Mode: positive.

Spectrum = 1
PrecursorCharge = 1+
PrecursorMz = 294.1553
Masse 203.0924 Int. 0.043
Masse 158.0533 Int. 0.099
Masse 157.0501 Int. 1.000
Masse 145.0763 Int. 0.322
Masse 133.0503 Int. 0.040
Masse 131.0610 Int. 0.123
[M+NH4]+ of C12H20O7: Triethyl citrate, CCOC(=O)CC(O)(CC(=O)OCC)C(=O)OCC. It comes off at 7.5 min.
Possible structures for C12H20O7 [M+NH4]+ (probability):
Triethyl citrate, CCOC(=O)CC(O)(CC(=O)OCC)C(=O)OCC (92%)
not listed (8%)
Peaks:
133.0503 = C5H9O4+
157.0501 = C7H9O4+
203.0924 = C9H15O5+

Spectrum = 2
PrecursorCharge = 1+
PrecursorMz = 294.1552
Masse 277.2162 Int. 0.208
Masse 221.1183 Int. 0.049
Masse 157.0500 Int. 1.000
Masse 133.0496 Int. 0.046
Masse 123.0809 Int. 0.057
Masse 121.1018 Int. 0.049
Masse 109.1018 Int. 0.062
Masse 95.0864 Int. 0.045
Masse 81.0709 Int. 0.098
[M+NH4]+ of C12H20O7: Triethyl citrate, CCOC(=O)CC(O)(CC(=O)OCC)C(=O)OCC. It comes off at 10.1 min.
Possible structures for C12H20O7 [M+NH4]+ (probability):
Triethyl citrate, CCOC(=O)CC(O)(CC(=O)OCC)C(=O)OCC (90%)
not listed (10%)
Peaks:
81.0709 = C6H9+
95.0864 = C7H11+
109.1018 = C8H13+
121.1018 = C9H13+
123.0809 = C8H11O+
133.0496 = C5H9O4+
157.0500 = C7H9O4+

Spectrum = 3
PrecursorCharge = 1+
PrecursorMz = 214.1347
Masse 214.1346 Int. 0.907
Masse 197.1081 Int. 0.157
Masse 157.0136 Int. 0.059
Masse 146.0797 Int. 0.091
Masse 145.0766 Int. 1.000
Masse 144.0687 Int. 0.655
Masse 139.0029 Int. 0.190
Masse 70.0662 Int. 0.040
C13H16N3+; most likely C13H15N3 as [M+H]+. No structure assigned. It comes off at 8.4 min.
Peaks:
70.0662 = C4H8N+
144.0687 = C9H8N2+•
145.0766 = C9H9N2+
197.1081 = C13H13N2+
214.1346 = precursor

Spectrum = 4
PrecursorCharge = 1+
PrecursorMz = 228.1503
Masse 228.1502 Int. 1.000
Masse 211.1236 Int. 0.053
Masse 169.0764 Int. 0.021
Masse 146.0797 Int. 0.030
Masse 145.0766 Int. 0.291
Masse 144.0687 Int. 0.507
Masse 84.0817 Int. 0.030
C14H18N3+; most likely C14H17N3 as [M+H]+. No structure assigned. It comes off at 8.9 min.
Peaks:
84.0817 = C5H10N+
144.0687 = C9H8N2+•
145.0766 = C9H9N2+
169.0764 = C11H9N2+
211.1236 = C14H15N2+
228.1502 = precursor

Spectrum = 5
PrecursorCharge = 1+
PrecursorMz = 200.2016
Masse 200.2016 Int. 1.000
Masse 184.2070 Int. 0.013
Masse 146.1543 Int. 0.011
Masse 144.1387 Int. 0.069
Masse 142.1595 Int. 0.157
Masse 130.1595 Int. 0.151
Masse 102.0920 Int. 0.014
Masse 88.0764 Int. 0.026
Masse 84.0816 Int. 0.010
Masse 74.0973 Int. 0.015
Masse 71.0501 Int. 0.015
C12H26NO+; most likely C12H25NO as [M+H]+. No structure assigned. It comes off at 10.4 min.
Possible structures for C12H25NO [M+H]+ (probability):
N,N-dibutylbutanamide, CCCCN(CCCC)C(=O)CCC (17%)
4-(dibutylamino)butanal, CCCCN(CCCC)CCCC=O (7%)
not listed (76%)
Peaks:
71.0501 = C4H7O+
74.0973 = C4H12N+
84.0816 = C5H10N+
88.0764 = C4H10NO+
102.0920 = C5H12NO+
130.1595 = C8H20N+
142.1595 = C9H20N+
144.1387 = C8H18NO+
146.1543 = C8H20NO+
200.2016 = precursor

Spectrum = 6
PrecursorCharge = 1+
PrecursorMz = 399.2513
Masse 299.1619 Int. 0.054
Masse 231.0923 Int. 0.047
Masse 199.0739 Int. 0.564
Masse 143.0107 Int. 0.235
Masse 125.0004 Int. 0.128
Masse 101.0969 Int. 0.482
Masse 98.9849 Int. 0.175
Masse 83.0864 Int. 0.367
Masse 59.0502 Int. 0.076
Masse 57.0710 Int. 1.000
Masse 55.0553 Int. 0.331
[M+H]+, C18H39O7P, CCCCOCCOP(=O)(OCCOCCCC)OCCOCCCC, Tri(butoxyethyl)phosphate [level 2]. It comes off at 11.0 min.
Peaks:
55.0553 = C4H7+
57.0710 = C4H9+
59.0502 = C3H7O+
83.0864 = C6H11+
98.9849 = H4O4P+
101.0969 = C6H13O+
125.0004 = C2H6O4P+
143.0107 = C2H8O5P+
199.0739 = C6H16O5P+

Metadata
Sample origin: Homo sapiens
MS platform: Q Exactive
Time: 0.16 h
Treatment: Propionate
Material: cultured cells
Dataset: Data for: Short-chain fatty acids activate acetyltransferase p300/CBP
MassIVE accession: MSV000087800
